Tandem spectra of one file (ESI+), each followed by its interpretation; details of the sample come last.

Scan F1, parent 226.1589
strong (>30%): 226.1586 [precursor]
medium (5-30%): 134.0964 [C9H12N+] 170.0962 [C12H12N+]
weak (<5%): 149.1199 211.1353
Interpretation: Ion formula C16H20N+; adduct and structure open. Class: Benzene and substituted derivatives. Retention time: 26.2 min.

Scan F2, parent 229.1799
strong (>30%): 109.1011 [C8H13+] 155.1064 [C9H15O2+] 173.1170 [C9H17O3+]
medium (5-30%): 67.0542 [C5H7+] 119.0854 [C9H11+] 137.0960 183.0759 204.0665
weak (<5%): 95.0856 [C7H11+] 111.0804 [C7H11O+] 186.9558
Interpretation: Ion C13H25O3+, likely [M+H]+ of C13H24O3; structure open. Retention time: 43.0 min.

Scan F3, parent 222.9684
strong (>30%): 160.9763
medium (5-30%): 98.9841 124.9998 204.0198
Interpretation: Ion formula C4H10Cl2O4P+; adduct and structure open. Possibly formed in the source. Retention time: 0.7 min.

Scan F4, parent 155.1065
strong (>30%): 82.9449 109.1012 [C8H13+] 119.0855 [C9H11+] 137.0960 [C9H13O+]
medium (5-30%): 67.0541 [C5H7+] 71.0490 [C4H7O+] 95.0856 [C7H11+] 111.0804 [C7H11O+] 117.1129 125.0959 [C8H13O+]
weak (<5%): 73.8742 80.0313 82.0670 86.0119 103.9586
Interpretation: Ion C9H15O2+, likely [M+H]+ of C9H14O2; structure open. Retention time: 1.4 min.

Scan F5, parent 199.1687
strong (>30%): 69.0699 [C5H9+] 111.1167 [C8H15+]
Interpretation: Ion formula C12H23O2+; adduct and structure open. Retention time: 19.6 min.

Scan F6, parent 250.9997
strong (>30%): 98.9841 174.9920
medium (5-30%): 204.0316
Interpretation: Ion formula C6H14Cl2O4P+; adduct and structure open. Possibly formed in the source. Retention time: 12.4 min.

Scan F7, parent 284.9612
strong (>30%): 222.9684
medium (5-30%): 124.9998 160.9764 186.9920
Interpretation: [M+H]+ of Tris(2-chloroethyl) phosphate (C6H12Cl3O4P); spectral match. O=P(OCCCl)(OCCCl)OCCCl. Retention time: 0.8 min.

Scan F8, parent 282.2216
strong (>30%): 134.0962 [C9H12N+] 211.1352 [C15H17N+•]
medium (5-30%): 135.0996 170.0962 [C12H12N+] 210.1274 [C15H16N+] 212.1382 282.2210 [precursor]
Interpretation: Ion C20H28N+, likely [M+H]+ of C20H27N; structure open. Retention time: 31.3 min.
Chance of each structure for C20H27N [M+H]+: N-phenyl-4-(2,4,4-trimethylpentan-2-yl)aniline, CC(C)(C)CC(C)(C)c1ccc(Nc2ccccc2)cc1 0.32; DBDPA, CC(C)(C)c1ccc(Nc2ccc(C(C)(C)C)cc2)cc1 0.04; something else 0.64

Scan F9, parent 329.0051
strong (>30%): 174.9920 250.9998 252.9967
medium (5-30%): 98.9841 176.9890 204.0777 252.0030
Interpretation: Unknown. Retention time: 40.2 min.

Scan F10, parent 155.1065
strong (>30%): 109.1012 [C8H13+] 137.0959 [C9H13O+]
medium (5-30%): 67.0542 [C5H7+] 71.0492 [C4H7O+] 95.0855 [C7H11+] 111.0804 [C7H11O+] 119.0855 [C9H11+] 125.0962 [C8H13O+]
Interpretation: Ion formula C9H15O2+; adduct and structure open. Retention time: 3.2 min.

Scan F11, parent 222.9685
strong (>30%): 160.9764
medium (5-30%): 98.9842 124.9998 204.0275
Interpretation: Ion formula C4H10Cl2O4P+; adduct and structure open. Possibly formed in the source. Retention time: 4.4 min.

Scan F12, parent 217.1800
strong (>30%): 111.1167 [C8H15+] 129.1273 [C8H17O+] 199.1689 [C12H23O2+]
medium (5-30%): 69.0699 [C5H9+] 204.0498
weak (<5%): 173.0803
Interpretation: Ion C12H25O3+, likely [M+H]+ of C12H24O3; structure open. Retention time: 19.0 min.
Chance of each structure for C12H24O3 [M+H]+: CC(C)C(=O)OCC(C)(C)C(O)C(C)C 0.10; 3-hydroxy-2,4,4-trimethylpentyl 2-methylpropanoate, CC(C)C(=O)OCC(C)C(O)C(C)(C)C 0.03; something else 0.87

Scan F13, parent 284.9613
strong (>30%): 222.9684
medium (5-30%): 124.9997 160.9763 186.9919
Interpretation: Level 2: Tris(2-chloroethyl) phosphate | C6H12Cl3O4P | [M+H]+ | O=P(OCCCl)(OCCCl)OCCCl Regioisomers cannot be ruled out by MS2. Belongs to Organic phosphoric acids and derivatives. Retention time: 0.0 min.

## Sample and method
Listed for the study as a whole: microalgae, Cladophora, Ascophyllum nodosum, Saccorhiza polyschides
Mass spectrometer: LTQ Orbitrap
Run details: strain: CCAP 66-4; material: microalgal culture extract; extract: ethyl acetate
Dataset: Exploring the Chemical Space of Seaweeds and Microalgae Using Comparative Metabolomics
